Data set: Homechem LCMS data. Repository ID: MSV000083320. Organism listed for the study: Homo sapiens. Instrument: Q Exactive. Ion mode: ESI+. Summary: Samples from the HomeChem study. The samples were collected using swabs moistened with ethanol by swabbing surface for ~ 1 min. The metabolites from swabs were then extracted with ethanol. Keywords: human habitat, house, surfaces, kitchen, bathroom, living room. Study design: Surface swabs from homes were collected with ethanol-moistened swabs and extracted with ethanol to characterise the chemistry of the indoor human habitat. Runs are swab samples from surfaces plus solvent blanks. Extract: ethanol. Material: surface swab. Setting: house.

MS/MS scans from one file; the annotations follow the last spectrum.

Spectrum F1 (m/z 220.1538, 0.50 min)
220.154 261 precursor
202.143 22
202.123 31
174.149 999 C9H20NO2+ (CH2O2 lost)
174.078 29
130.123 38
118.086 21
88.076 29
Spectrum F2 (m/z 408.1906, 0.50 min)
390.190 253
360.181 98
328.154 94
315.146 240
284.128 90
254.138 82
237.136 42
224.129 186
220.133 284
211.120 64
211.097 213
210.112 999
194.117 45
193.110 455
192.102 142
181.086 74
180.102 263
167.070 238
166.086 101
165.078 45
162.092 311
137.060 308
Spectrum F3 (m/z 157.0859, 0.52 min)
157.086 258 precursor
139.075 999 C8H11O2+ (H2O lost)
139.039 111
125.023 587
121.028 36
115.075 66 C6H11O2+ (C2H2O lost)
115.039 24
113.023 103 C5H5O3+ (C3H8 lost)
111.080 998 C7H11O+ (CH2O2 lost)
111.044 97 C6H7O2+ (C2H6O lost)
101.060 24
101.023 26
99.044 42 C5H7O2+ (C3H6O lost)
97.065 916 C6H9O+ (C2H4O2 lost)
97.028 220 C5H5O2+ (C3H8O lost)
95.049 30
93.070 116 C7H9+ (CH2O2 + H2O lost)
85.029 25
83.086 83 C6H11+ (C2H2O3 lost)
83.049 86 C5H7O+ (C3H6O2 lost)
79.054 24
Spectrum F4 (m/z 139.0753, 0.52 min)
139.075 999 precursor
121.101 21
121.065 338 C8H9O+ (H2O lost)
121.040 69
121.029 13
113.964 24
111.080 587 C7H11O+ (CO lost)
111.044 83 C6H7O2+ (C2H4 lost)
109.065 56 C7H9O+ (CH2O lost)
103.054 19
97.065 594 C6H9O+ (C2H2O lost)
97.029 15
95.085 59 C7H11+ (CO2 lost)
95.049 160 C6H7O+ (C2H4O lost)
93.070 567 C7H9+ (CH2O2 lost)
91.054 157 C7H7+ (CH4O2 lost)
83.086 97 C6H11+ (C2O2 lost)
83.049 174 C5H7O+ (C3H4O lost)
81.070 48 C6H9+ (C2H2O2 lost)
79.054 106 C6H7+ (C2H4O2 lost)
Spectrum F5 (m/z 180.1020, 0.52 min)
180.102 999 precursor
162.091 220 C10H12NO+ (H2O lost)
162.055 10
162.031 10
152.070 12 C8H10NO2+ (C2H4 lost)
138.091 5
137.083 23 C8H11NO+•
136.076 19 C8H10NO+ (C2H4O lost)
136.062 56
134.096 50 C9H12N+ (CH2O2 lost)
134.060 5
123.068 9
122.060 74 C7H8NO+ (C3H6O lost)
120.081 11 C8H10N+ (C2H4O2 lost)
110.060 9 C6H8NO+ (C4H6O lost)
108.044 19 C6H6NO+ (C4H8O lost)
85.029 6
Spectrum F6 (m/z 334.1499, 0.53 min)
316.176 60
242.245 42
229.039 40
202.022 51
172.132 50 C9H18NO2+
171.076 45
154.123 52 C9H16NO+
144.897 40
137.060 999 C8H9O2+
130.122 41
126.092 60
115.075 41 C6H11O2+
105.947 36
99.044 49 C5H7O2+
88.076 62
87.044 101 C4H7O2+
86.097 125
85.028 87 C4H5O2+
Spectrum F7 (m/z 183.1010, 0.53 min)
183.101 427 precursor
165.103 137
165.091 280 C10H13O2+ (H2O lost)
165.055 66
155.070 73 C8H11O3+ (C2H4 lost)
153.089 176
147.080 129 C10H11O+ (2 H2O lost)
137.096 120 C9H13O+ (CH2O2 lost)
137.060 131 C8H9O2+ (C2H6O lost)
125.060 173 C7H9O2+ (C3H6O lost)
123.080 438
123.044 213 C7H7O2+ (C3H8O lost)
119.085 114 C9H11+ (CH2O2 + H2O lost)
109.101 68 C8H13+ (C2H2O3 lost)
109.065 241 C7H9O+ (C3H6O2 lost)
105.070 78 C8H9+ (C2H6O3 lost)
99.044 130 C5H7O2+ (C5H8O lost)
97.065 116 C6H9O+ (C4H6O2 lost)
95.085 145 C7H11+ (C3H4O3 lost)
95.049 999 C6H7O+ (C4H8O2 lost)
93.070 96 C7H9+ (C3H6O3 lost)
81.070 62 C6H9+
Spectrum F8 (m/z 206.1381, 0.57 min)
206.139 883 precursor
188.128 493 C9H18NO3+ (H2O lost)
188.107 113
170.118 241 C9H16NO2+ (2 H2O lost)
160.112 82
160.097 47
146.096 23
142.123 22 C8H16NO+ (CH2O2 + H2O lost)
128.107 32
126.092 22
124.076 21 C7H10NO+ (C2H10O3 lost)
115.075 22
113.059 27 C6H9O2+ (C3H11NO2 lost)
103.075 65 C5H11O2+
102.055 284 C4H8NO2+
95.049 55 C6H7O+
88.039 25
87.044 90
86.060 38 C4H8NO+
85.065 55 C5H9O+
76.076 999 C3H10NO+
Spectrum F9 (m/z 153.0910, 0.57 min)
153.091 439 precursor
135.080 151
135.044 65
125.096 42
125.060 68 C7H9O2+ (C2H4 lost)
123.081 36
111.968 27
111.080 999 C7H11O+ (C2H2O lost)
111.044 80 C6H7O2+ (C3H6 lost)
109.065 105 C7H9O+ (C2H4O lost)
109.028 21
107.086 110 C8H11+ (CH2O2 lost)
107.049 227 C7H7O+ (C2H6O lost)
99.044 35
97.065 44 C6H9O+ (C3H4O lost)
97.028 24
95.049 652 C6H7O+ (C3H6O lost)
93.070 205 C7H9+ (C2H4O2 lost)
91.054 41 C7H7+ (C2H6O2 lost)
83.049 56 C5H7O+ (C4H6O lost)
81.070 60 C6H9+ (C3H4O2 lost)
79.054 109 C6H7+ (C3H6O2 lost)
Spectrum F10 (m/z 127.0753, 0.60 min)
127.075 377 precursor
109.065 156 C7H9O+ (H2O lost)
109.028 72
99.080 31
85.065 116 C5H9O+ (C2H2O lost)
85.028 999 C4H5O2+ (C3H6 lost)
83.049 139 C5H7O+ (C2H4O lost)
81.070 623 C6H9+ (CH2O2 lost)
81.034 168 C5H5O+ (C2H6O lost)
79.054 169 C6H7+ (CH4O2 lost)
Spectrum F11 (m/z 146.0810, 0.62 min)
146.081 199 precursor
128.071 75 C6H10NO2+ (H2O lost)
118.086 28
118.050 999 C4H8NO3+ (C2H4 lost)
100.047 31
100.039 125 C4H6NO2+ (C2H6O lost)
87.044 208 C4H7O2+ (C2H5NO lost)
86.096 534
83.086 20
Spectrum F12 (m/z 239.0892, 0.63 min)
239.089 999 precursor
224.984 9
221.129 25
221.078 148 C10H14NaO4+ (H2O lost)
193.097 21
181.047 111 C7H10NaO4+ (C3H6O lost)
177.089 10 C9H14NaO2+ (CH2O3 lost)
175.075 9
151.076 11 C9H11O2+ (CH5NaO3 lost)
150.091 9
149.097 14
137.097 9 C9H13O+
137.059 13 C8H9O2+
135.080 10
133.085 9
121.065 10 C8H9O+
111.080 28 C7H11O+
111.044 9 C6H7O2+
109.065 17 C7H9O+
99.044 10 C5H7O2+
95.049 11 C6H7O+
89.060 20 C4H9O2+
Spectrum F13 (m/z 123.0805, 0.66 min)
123.080 999
108.057 14
105.070 46 C8H9+ (H2O lost)
105.034 9
100.024 21
95.086 393 C7H11+ (CO lost)
95.049 211 C6H7O+ (C2H4 lost)
93.070 68 C7H9+ (CH2O lost)
91.054 16 C7H7+ (CH4O lost)
82.065 68
81.070 186 C6H9+ (C2H2O lost)
81.034 27 C5H5O+ (C3H6 lost)
79.054 101 C6H7+ (C2H4O lost)
Spectrum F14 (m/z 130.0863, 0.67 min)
130.086 118 precursor
97.007 30
85.065 107 C5H9O+ (CH3NO lost)
85.028 311 C4H5O2+ (C2H7N lost)
84.081 23
84.044 999 C4H6NO+ (C2H6O lost)
Spectrum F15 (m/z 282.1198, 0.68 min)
282.120 995 precursor
264.159 32
238.093 46 C9H12N5O3+ (C2H4O lost)
236.078 531 C9H10N5O3+ (C2H6O lost)
208.083 999 C8H10N5O2+ (C3H6O2 lost)
196.082 27
192.051 115 C7H6N5O2+ (C4H10O2 lost)
164.057 632 C6H6N5O+
153.041 33
Spectrum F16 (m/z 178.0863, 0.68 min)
178.086 999 precursor
172.953 8
163.063 30 C9H9NO2+•
160.112 6
160.076 60 C10H10NO+ (H2O lost)
150.091 18 C9H12NO+ (CO lost)
146.060 5 C9H8NO+ (CH4O lost)
136.076 104 C8H10NO+ (C2H2O lost)
134.060 12 C8H8NO+ (C2H4O lost)
132.080 7 C9H10N+ (CH2O2 lost)
119.049 33 C8H7O+ (C2H5NO lost)
91.054 10 C7H7+ (C3H5NO2 lost)
Spectrum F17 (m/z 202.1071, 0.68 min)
202.107 114 precursor
185.044 26
184.096 129 C9H14NO3+ (H2O lost)
184.082 28
167.070 241 C9H11O3+ (H2O + NH3 lost)
166.086 62 C9H12NO2+ (2 H2O lost)
156.138 151
138.091 41 C8H12NO+ (CH2O2 + H2O lost)
134.069 28
127.075 25
112.076 33
104.070 173 C4H10NO2+ (C5H6O2 lost)
99.044 999 C5H7O2+
98.060 55 C5H8NO+
87.044 135 C4H7O2+
86.060 650 C4H8NO+
Spectrum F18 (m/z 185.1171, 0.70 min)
185.116 402 precursor
167.089 689
167.070 457
155.107 456 C9H15O2+ (CH2O lost)
153.054 960
149.060 373
141.055 378 C7H9O3+ (C3H8 lost)
139.095 322
139.076 430 C8H11O2+ (C2H6O lost)
125.096 581
125.060 999 C7H9O2+ (C3H8O lost)
121.065 782 C8H9O+ (C2H8O2 lost)
113.096 788 C7H13O+ (C3H4O2 lost)
111.044 694 C6H7O2+ (C4H10O lost)
109.065 748 C7H9O+ (C3H8O2 lost)
99.063 487
98.060 404
97.065 640 C6H9O+ (C4H8O2 lost)
95.085 371 C7H11+ (C3H6O3 lost)
95.049 515 C6H7O+ (C4H10O2 lost)
93.070 430 C7H9+ (C3H8O3 lost)
85.028 475 C4H5O2+
Spectrum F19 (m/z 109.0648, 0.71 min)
109.065 999 precursor
107.049 11
95.049 24 C6H7O+ (CH2 lost)
94.041 24
91.054 29 C7H7+ (H2O lost)
81.070 423 C6H9+ (CO lost)
81.034 150 C5H5O+ (C2H4 lost)
79.054 399 C6H7+ (CH2O lost)
Spectrum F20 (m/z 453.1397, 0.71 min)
440.947 57
315.760 49
293.855 47
291.085 194 C15H15O6+
207.065 53 C11H11O4+
165.055 180 C9H9O3+
163.039 67 C9H7O3+
151.039 70 C8H7O3+
147.043 215 C9H7O2+
139.039 999 C7H7O3+
123.044 469 C7H7O2+
85.029 58 C4H5O2+

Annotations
F1 (220.1538): Likely formula C10H21NO4 ([M+H]+, ion C10H22NO4+). Class: Carboxylic acids and derivatives.
Candidates for C10H21NO4 [M+H]+, with the chance of each: CC(C)CC(C(=O)O)N(CCO)CCO (in silico): 0.14; CCC(C)C(C(=O)O)N(CCO)CCO (in silico): 0.05; something else: 0.81
F2 (408.1906): Unknown.
F3 (157.0859): Likely formula C8H12O3 ([M+H]+, ion C8H13O3+).
F4 (139.0753): Composition C8H11O2+; not identified further.
F5 (180.1020): Composition C10H14NO2+; not identified further.
F6 (334.1499): Likely formula C14H20O8 ([M+NH4]+, ion C14H24NO8+).
Candidates for C14H20O8 [M+NH4]+, with the chance of each: vanilloloside, COc1cc(CO)ccc1OC1OC(CO)C(O)C(O)C1O: 0.30; something else: 0.70
F7 (183.1010): Composition C10H15O3+; not identified further.
F8 (206.1381): Formula C9H19NO4, ion [M+H]+. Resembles Dexpanthenol (CC(C)(CO)C(O)C(=O)NCCCO) but not peak for peak; possibly an isomer.
F9 (153.0910): Composition C9H13O2+; not identified further.
F10 (127.0753): Composition C7H11O2+; not identified further.
F11 (146.0810): Likely formula C6H11NO3 ([M+H]+, ion C6H12NO3+). Class: Carboxylic acids and derivatives.
F12 (239.0892): Likely formula C10H16O5 ([M+Na]+, ion C10H16NaO5+).
F13 (123.0805): Composition C8H11O+; not identified further.
F14 (130.0863): Composition C6H12NO2+; not identified further.
F15 (282.1198): Likely formula C11H15N5O4 ([M+H]+, ion C11H16N5O4+). Class: Imidazopyrimidines.
F16 (178.0863): Composition C10H12NO2+; not identified further.
F17 (202.1071): Composition C9H16NO4+; not identified further. Class: Carboxylic acids and derivatives.
F18 (185.1171): Likely formula C10H16O3 ([M+H]+, ion C10H17O3+).
F19 (109.0648): Composition C7H9O+; not identified further.
F20 (453.1397): Likely formula C21H24O11 ([M+H]+, ion C21H25O11+).
Candidates for C21H24O11 [M+H]+, with the chance of each: Catechin 7-O-glucopyranoside, OCC1OC(Oc2cc(O)c3c(c2)OC(c2ccc(O)c(O)c2)C(O)C3)C(O)C(O)C1O: 0.50; Catechin-5-O-glucoside, OCC1OC(Oc2cc(O)cc3c2CC(O)C(c2ccc(O)c(O)c2)O3)C(O)C(O)C1O: 0.17; Catechin 4'-O-glucopyranoside, OCC1OC(Oc2ccc(C3Oc4cc(O)cc(O)c4CC3O)cc2O)C(O)C(O)C1O: 0.07; Catechin 3'-glucoside, OCC1OC(Oc2cc(C3Oc4cc(O)cc(O)c4CC3O)ccc2O)C(O)C(O)C1O: 0.05; something else: 0.21
